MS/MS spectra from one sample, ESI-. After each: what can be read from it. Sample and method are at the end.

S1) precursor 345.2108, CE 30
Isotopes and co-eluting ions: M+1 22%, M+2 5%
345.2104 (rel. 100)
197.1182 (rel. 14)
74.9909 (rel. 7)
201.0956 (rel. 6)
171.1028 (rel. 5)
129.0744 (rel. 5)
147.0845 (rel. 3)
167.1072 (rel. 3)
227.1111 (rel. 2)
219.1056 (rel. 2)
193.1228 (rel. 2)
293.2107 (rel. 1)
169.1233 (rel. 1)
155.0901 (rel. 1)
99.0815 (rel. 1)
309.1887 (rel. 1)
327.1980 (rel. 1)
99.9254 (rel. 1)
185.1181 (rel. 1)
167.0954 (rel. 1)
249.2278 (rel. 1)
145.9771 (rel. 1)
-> Likely formula C18H34O4S ([M-H]-, ion C18H33O4S-). Observed at 12.8 min.
Peak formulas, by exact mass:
- 74.9909 C2H3OS-
- 99.0815 C6H11O-
- 129.0744 C7H13S-
- 147.0845 C7H15OS-
- 155.0901 C9H15S-
- 167.1072 C10H15O2-
- 169.1233 C10H17O2-
- 171.1028 C9H15O3-
- 185.1181 C10H17O3-
- 193.1228 C12H17O2-
- 197.1182 C11H17O3-
- 201.0956 C10H17O2S-
- 219.1056 C10H19O3S-
- 227.1111 C12H19O2S-
- 309.1887 C18H29O2S- loss of 2 H2O
- 345.2104 C18H33O4S- precursor

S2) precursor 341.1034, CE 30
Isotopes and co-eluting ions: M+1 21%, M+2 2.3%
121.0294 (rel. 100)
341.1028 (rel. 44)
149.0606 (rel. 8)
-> Likely formula C19H18O6 ([M-H]-, ion C19H17O6-). Observed at 12.8 min.
Peak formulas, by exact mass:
- 121.0294 C7H5O2-
- 149.0606 C9H9O2-
- 341.1028 C19H17O6- precursor

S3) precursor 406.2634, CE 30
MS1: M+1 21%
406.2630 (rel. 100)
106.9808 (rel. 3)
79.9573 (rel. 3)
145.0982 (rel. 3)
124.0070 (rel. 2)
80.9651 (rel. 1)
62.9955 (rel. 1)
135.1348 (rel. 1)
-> Likely formula C20H41NO5S ([M-H]-, ion C20H40NO5S-). Observed at 12.8 min.
Peak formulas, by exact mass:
- 80.9651 HO3S-
- 106.9808 C2H3O3S-
- 124.0070 C2H6NO3S-
- 406.2630 C20H40NO5S- precursor
Chance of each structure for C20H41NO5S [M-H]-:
- 5% CCCCCCC(O)CCCCCCCCCCC(=O)NCCS(=O)(=O)O (in silico)
- 3% CCCCCCCCC(O)CCCCCCCCC(=O)NCCS(=O)(=O)O (in silico)
- 3% CCCCCCCCCC(O)CCCCCCCC(=O)NCCS(=O)(=O)O (in silico)
- 89% not listed

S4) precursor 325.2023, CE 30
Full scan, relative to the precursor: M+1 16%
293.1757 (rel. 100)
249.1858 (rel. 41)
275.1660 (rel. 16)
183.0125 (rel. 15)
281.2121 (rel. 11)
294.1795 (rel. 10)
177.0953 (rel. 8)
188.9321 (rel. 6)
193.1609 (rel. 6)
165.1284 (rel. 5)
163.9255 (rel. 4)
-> Likely formula C18H30O5 ([M-H]-, ion C18H29O5-). Observed at 12.9 min.
Peak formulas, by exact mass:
- 165.1284 C11H17O-
- 249.1858 C16H25O2- loss of C2H4O3
- 281.2121 C17H29O3- loss of CO2
- 293.1757 C17H25O4- loss of CH4O
Chance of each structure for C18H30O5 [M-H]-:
- 18% 11-(2-methoxy-3,4-dimethyl-5-oxofuran-2-yl)undecanoic acid, COC1(CCCCCCCCCCC(=O)O)OC(=O)C(C)=C1C
- 5% COC(=O)CCCCCCCCCCC1(O)OC(=O)C(C)=C1C
- 3% CCC=C(C)C=CCCCC1(OC)CC(C)C(CC(=O)O)OO1
- 74% not listed

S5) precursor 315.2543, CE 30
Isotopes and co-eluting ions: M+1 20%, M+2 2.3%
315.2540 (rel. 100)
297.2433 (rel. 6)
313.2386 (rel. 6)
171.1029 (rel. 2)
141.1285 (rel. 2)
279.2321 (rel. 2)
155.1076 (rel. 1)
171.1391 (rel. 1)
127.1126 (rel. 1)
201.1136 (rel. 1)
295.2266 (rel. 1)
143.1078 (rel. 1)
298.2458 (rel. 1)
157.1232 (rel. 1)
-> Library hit: 9,10-Dihydroxystearic acid; C18H36O4; [M-H]-; CCCCCCCCC(O)C(O)CCCCCCCC(=O)O. Chain isomers are possible. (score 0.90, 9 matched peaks). Observed at 13.0 min.
Peak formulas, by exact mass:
- 127.1126 C8H15O-
- 141.1285 C9H17O-
- 155.1076 C9H15O2-
- 171.1029 C9H15O3-
- 171.1391 C10H19O2-
- 201.1136 C10H17O4-
- 279.2321 C18H31O2- loss of 2 H2O
- 297.2433 C18H33O3- loss of H2O
- 315.2540 C18H35O4- precursor

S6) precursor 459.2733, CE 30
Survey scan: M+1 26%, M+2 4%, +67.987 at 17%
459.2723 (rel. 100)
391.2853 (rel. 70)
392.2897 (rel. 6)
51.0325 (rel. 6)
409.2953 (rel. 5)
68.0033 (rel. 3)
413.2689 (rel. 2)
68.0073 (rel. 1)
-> Ion formula C25H40NaO6-; adduct and structure open. Another ion of the same compound would help confirm this. Observed at 13.0 min.
Peak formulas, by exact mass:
- 391.2853 C24H39O4- loss of CHNaO2
- 459.2723 C25H40NaO6- precursor

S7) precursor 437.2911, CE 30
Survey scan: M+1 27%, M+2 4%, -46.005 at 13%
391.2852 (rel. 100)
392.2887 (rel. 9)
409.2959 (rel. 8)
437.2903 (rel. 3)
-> Ion formula C25H41O6-; adduct and structure open. Observed at 13.0 min.
Peak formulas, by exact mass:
- 391.2852 C24H39O4- loss of CH2O2
- 409.2959 C24H41O5- loss of CO
- 437.2903 C25H41O6- precursor

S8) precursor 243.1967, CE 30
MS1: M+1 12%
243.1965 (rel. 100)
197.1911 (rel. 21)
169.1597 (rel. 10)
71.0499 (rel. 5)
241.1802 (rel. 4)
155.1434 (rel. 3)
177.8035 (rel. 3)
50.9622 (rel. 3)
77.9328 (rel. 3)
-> Ion formula C14H27O3-; adduct and structure open. Observed at 13.0 min.
Peak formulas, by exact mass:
- 71.0499 C4H7O-
- 155.1434 C10H19O- loss of C4H8O2
- 169.1597 C11H21O- loss of C3H6O2
- 197.1911 C13H25O- loss of CH2O2
- 243.1965 C14H27O3- precursor

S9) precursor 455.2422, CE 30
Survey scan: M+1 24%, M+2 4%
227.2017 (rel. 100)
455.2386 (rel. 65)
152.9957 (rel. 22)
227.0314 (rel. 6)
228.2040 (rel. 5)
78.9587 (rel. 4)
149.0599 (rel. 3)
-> Lipid: LPG 14:0 (C20H41O9P, [M-H]-). Observed at 13.1 min.
Peak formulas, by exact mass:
- 78.9587 O3P-
- 152.9957 C3H6O5P-
- 227.2017 C14H27O2-
- 455.2386 C20H40O9P- precursor

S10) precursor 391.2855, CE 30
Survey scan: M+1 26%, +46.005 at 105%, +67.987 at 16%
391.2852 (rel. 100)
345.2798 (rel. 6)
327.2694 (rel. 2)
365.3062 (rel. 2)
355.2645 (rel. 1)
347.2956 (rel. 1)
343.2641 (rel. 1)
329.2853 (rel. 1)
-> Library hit: Deoxycholic acid; C24H40O4; [M-H]-; C(CC(C)C1CCC2C3CCC4CC(O)CCC4(C)C3CC(O)C12C)C(=O)O. Could also be ChenoDeoxyCholic acid (CC(CCC(=O)O)C1CCC2C3C(O)CC4CC(O)CCC4(C)C3CCC12C). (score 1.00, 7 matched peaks). Observed at 13.1 min.
Peak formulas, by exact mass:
- 327.2694 C23H35O- loss of CH2O2 + H2O
- 329.2853 C23H37O- loss of CH2O3
- 343.2641 C23H35O2- loss of CH4O2
- 345.2798 C23H37O2- loss of CH2O2
- 347.2956 C23H39O2- loss of CO2
- 355.2645 C24H35O2- loss of 2 H2O
- 391.2852 C24H39O4- precursor

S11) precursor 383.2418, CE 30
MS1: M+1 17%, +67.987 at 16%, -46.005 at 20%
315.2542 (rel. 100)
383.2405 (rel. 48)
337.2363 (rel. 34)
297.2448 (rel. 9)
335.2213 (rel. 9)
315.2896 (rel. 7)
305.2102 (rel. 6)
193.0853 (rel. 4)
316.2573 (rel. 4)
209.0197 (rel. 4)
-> Ion formula C19H36NaO6-; adduct and structure open. Another ion of the same compound would help confirm this. Observed at 13.1 min.
Peak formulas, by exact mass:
- 193.0853 C9H14NaO3-
- 305.2102 C17H30NaO3- loss of C2H6O3
- 315.2542 C18H35O4- loss of CHNaO2
- 337.2363 C18H34NaO4- loss of CH2O2
- 383.2405 C19H36NaO6- precursor

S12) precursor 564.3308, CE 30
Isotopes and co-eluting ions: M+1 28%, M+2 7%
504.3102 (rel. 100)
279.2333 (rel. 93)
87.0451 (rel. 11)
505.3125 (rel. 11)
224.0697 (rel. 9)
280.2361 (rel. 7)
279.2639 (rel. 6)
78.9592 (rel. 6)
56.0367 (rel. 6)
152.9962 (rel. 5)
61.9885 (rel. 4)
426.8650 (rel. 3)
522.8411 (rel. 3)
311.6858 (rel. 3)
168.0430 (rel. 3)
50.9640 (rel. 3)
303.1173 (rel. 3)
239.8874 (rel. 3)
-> [M+HCOO]- of LPC 18:2, C26H50NO7P (rule-based lipid annotation). Observed at 13.1 min.
Peak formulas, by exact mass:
- 78.9592 O3P-
- 87.0451 C4H7O2-
- 152.9962 C3H6O5P-
- 224.0697 C7H15NO5P-
- 279.2333 C18H31O2-
- 504.3102 C25H47NO7P- loss of C2H4O2

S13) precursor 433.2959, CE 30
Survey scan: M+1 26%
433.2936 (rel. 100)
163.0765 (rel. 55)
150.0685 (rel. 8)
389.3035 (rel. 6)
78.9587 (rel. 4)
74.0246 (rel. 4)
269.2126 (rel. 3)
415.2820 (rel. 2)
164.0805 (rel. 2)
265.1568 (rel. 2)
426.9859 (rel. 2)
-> Likely formula C26H42O5 ([M-H]-, ion C26H41O5-). Observed at 13.1 min.
Peak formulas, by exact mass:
- 150.0685 C9H10O2-•
- 163.0765 C10H11O2-
- 269.2126 C16H29O3-
- 433.2936 C26H41O5- precursor

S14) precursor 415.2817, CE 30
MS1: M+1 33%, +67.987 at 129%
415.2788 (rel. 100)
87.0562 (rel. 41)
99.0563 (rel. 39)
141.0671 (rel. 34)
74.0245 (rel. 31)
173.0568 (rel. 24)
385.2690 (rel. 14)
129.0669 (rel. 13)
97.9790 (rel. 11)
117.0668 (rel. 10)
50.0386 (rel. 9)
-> Likely formula C21H40N2O6 ([M-H]-, ion C21H39N2O6-). Observed at 13.1 min.
Peak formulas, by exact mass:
- 74.0245 C2H4NO2-
- 87.0562 C3H7N2O-
- 99.0563 C4H7N2O-
- 117.0668 C4H9N2O2-
- 129.0669 C5H9N2O2-
- 141.0671 C6H9N2O2-
- 173.0568 C6H9N2O4-
- 415.2788 C21H39N2O6- precursor
Chance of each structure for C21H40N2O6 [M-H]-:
- 15% CCCCCCCCCCCCCC(O)CC(=O)NCC(=O)NC(CO)C(=O)O (in silico)
- 3% CC(C)CCCCCCCCCCC(O)CC(=O)NCC(=O)NC(CO)C(=O)O (in silico)
- 82% not listed

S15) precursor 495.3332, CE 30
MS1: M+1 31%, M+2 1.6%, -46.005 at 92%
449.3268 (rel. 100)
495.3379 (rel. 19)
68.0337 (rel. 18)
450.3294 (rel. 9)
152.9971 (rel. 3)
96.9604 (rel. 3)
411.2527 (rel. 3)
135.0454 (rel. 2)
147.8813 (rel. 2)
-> Ion formula C28H47O7-; adduct and structure open. Class: Steroids and steroid derivatives. Observed at 13.2 min.
Peak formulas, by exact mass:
- 449.3268 C27H45O5- loss of CH2O2
- 495.3379 C28H47O7- precursor

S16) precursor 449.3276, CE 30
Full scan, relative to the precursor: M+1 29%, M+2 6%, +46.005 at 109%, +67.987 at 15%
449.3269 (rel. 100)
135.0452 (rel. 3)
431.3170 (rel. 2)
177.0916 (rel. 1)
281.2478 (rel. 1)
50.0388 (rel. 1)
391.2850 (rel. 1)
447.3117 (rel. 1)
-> Ion formula C27H45O5-; adduct and structure open. Observed at 13.2 min.
Peak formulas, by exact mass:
- 135.0452 C8H7O2-
- 177.0916 C11H13O2-
- 281.2478 C18H33O2-
- 391.2850 C24H39O4- loss of C3H6O
- 431.3170 C27H43O4- loss of H2O
- 449.3269 C27H45O5- precursor

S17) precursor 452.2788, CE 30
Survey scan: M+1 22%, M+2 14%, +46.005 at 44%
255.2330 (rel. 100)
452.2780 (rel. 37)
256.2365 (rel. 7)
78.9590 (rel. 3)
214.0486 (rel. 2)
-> Fragments are those of a lysophosphatidylethanolamine. Mass fits LPE 16:0, C21H44NO7P, as [M-H]-. The spectrum gives chain length, not branching or attachment site. Observed at 13.2 min.
Peak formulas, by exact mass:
- 255.2330 C16H31O2-
- 452.2780 C21H43NO7P- precursor

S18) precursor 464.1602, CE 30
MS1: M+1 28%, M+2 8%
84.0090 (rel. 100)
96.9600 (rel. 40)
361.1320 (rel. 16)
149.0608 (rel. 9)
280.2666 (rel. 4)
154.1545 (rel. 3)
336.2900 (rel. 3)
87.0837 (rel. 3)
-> Formula only (level 4): C19H31NO10S, [M-H]-. Observed at 13.2 min.
Peak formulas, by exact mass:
- 84.0090 C3H2NO2-
- 96.9600 HO4S-
- 149.0608 C9H9O2-
- 361.1320 C16H25O7S-

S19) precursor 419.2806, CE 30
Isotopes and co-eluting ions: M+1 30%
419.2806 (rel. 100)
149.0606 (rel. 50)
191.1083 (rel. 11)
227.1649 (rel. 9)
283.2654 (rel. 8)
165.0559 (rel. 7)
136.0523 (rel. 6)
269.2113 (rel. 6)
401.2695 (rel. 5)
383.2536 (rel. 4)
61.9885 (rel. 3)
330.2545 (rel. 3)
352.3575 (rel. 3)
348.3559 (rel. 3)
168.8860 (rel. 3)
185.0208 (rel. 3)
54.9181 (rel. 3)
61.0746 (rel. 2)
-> Ion formula C25H39O5-; adduct and structure open. Observed at 13.3 min.
Peak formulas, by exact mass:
- 136.0523 C8H8O2-•
- 149.0606 C9H9O2-
- 165.0559 C9H9O3-
- 191.1083 C12H15O2-
- 227.1649 C13H23O3-
- 269.2113 C16H29O3-
- 401.2695 C25H37O4- loss of H2O
- 419.2806 C25H39O5- precursor

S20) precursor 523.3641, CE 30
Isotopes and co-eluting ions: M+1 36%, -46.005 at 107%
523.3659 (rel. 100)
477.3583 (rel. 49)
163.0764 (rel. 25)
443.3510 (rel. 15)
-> Ion formula C30H51O7-; adduct and structure open. Class: Steroids and steroid derivatives. Observed at 13.3 min.
Peak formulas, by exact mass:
- 163.0764 C10H11O2-
- 477.3583 C29H49O5- loss of CH2O2
- 523.3659 C30H51O7- precursor

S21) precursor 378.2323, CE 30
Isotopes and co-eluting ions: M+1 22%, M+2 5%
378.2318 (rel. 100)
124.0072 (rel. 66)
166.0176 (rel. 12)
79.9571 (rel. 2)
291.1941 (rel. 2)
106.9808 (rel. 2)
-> Likely formula C18H37NO5S ([M-H]-, ion C18H36NO5S-). Observed at 13.4 min.
Peak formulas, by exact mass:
- 124.0072 C2H6NO3S-
- 166.0176 C4H8NO4S-
- 378.2318 C18H36NO5S- precursor
Chance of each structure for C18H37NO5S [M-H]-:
- 23% CCCCCCCCCCCCCC(O)CC(=O)NCCS(=O)(=O)O (in silico)
- 77% not listed

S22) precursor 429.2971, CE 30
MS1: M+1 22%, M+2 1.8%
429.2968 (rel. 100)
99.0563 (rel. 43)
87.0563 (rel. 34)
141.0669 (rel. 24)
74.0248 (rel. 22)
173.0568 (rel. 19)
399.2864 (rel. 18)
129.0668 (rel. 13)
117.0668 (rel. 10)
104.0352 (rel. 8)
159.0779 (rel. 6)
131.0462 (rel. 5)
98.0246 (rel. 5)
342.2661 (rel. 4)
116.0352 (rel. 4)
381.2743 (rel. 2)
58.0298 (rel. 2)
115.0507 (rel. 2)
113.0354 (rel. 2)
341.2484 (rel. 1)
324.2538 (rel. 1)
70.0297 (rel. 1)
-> Likely formula C22H42N2O6 ([M-H]-, ion C22H41N2O6-). Class: Carboxylic acids and derivatives. Observed at 13.4 min.
Peak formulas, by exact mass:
- 58.0298 C2H4NO-
- 74.0248 C2H4NO2-
- 87.0563 C3H7N2O-
- 98.0246 C4H4NO2-
- 99.0563 C4H7N2O-
- 104.0352 C3H6NO3-
- 116.0352 C4H6NO3-
- 117.0668 C4H9N2O2-
- 129.0668 C5H9N2O2-
- 131.0462 C4H7N2O3-
- 141.0669 C6H9N2O2-
- 159.0779 C6H11N2O3-
- 173.0568 C6H9N2O4-
- 381.2743 C21H37N2O4- loss of CH4O2
- 399.2864 C21H39N2O5- loss of CH2O
- 429.2968 C22H41N2O6- precursor
Chance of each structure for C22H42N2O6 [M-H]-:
- 24% N-3-hydroxy-13-methyl-hexadecanoyl glycyl-serine, CC(C)CCCCCCCCCCCC(O)CC(=O)NCC(=O)NC(CO)C(=O)O
- 8% CCCCCCCCCCCCCCC(O)CC(=O)NCC(=O)NC(CO)C(=O)O (in silico)
- 68% not listed

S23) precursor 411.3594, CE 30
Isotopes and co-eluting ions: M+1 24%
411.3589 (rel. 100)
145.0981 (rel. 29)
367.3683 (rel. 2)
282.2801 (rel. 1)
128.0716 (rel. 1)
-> Likely formula C24H48N2O3 ([M-H]-, ion C24H47N2O3-). Observed at 13.4 min.
Peak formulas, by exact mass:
- 145.0981 C6H13N2O2-
- 282.2801 C18H36NO-
- 367.3683 C23H47N2O- loss of CO2
- 411.3589 C24H47N2O3- precursor
Chance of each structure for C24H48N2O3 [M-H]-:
- 22% 2-amino-6-(octadecanoylamino)hexanoic acid, CCCCCCCCCCCCCCCCCC(=O)NCCCCC(N)C(=O)O
- 5% Lys-C18:0, CCCCCCCCCCCCCCCCCC(=O)NC(CCCCN)C(=O)O
- 73% not listed

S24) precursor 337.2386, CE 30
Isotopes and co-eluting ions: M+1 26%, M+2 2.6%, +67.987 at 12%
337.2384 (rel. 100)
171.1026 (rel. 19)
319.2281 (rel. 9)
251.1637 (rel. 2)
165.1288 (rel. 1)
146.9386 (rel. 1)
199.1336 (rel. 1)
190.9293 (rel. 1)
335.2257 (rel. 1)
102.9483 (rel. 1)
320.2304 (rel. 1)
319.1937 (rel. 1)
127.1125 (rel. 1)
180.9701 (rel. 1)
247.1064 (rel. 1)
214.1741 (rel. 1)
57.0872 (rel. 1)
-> Likely formula C20H34O4 ([M-H]-, ion C20H33O4-). Observed at 13.4 min.
Peak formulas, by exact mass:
- 127.1125 C8H15O-
- 165.1288 C11H17O-
- 171.1026 C9H15O3-
- 199.1336 C11H19O3-
- 319.2281 C20H31O3- loss of H2O
- 337.2384 C20H33O4- precursor
Chance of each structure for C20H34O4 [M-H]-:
- 17% 8-[2-(3-hydroxyhept-1-enyl)-5-oxocyclopentyl]octanoic acid, CCCCC(O)C=CC1CCC(=O)C1CCCCCCCC(=O)O
- 15% CCCCC(O)CC=CC1CCC(=O)C1CCCCCCC(=O)O
- 68% not listed

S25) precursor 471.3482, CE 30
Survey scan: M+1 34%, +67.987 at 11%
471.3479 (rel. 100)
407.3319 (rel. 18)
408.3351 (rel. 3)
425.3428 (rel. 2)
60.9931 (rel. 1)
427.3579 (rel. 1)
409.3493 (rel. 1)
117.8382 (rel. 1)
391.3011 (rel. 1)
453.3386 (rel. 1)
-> Ion formula C30H47O4-; adduct and structure open. Observed at 13.5 min.
Peak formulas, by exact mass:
- 60.9931 CHO3-
- 391.3011 C28H39O- loss of C2H8O3
- 407.3319 C29H43O- loss of CH2O2 + H2O
- 425.3428 C29H45O2- loss of CH2O2
- 427.3579 C29H47O2- loss of CO2
- 471.3479 C30H47O4- precursor

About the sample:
MS platform: Thermo Scientific Q Exactive Plus
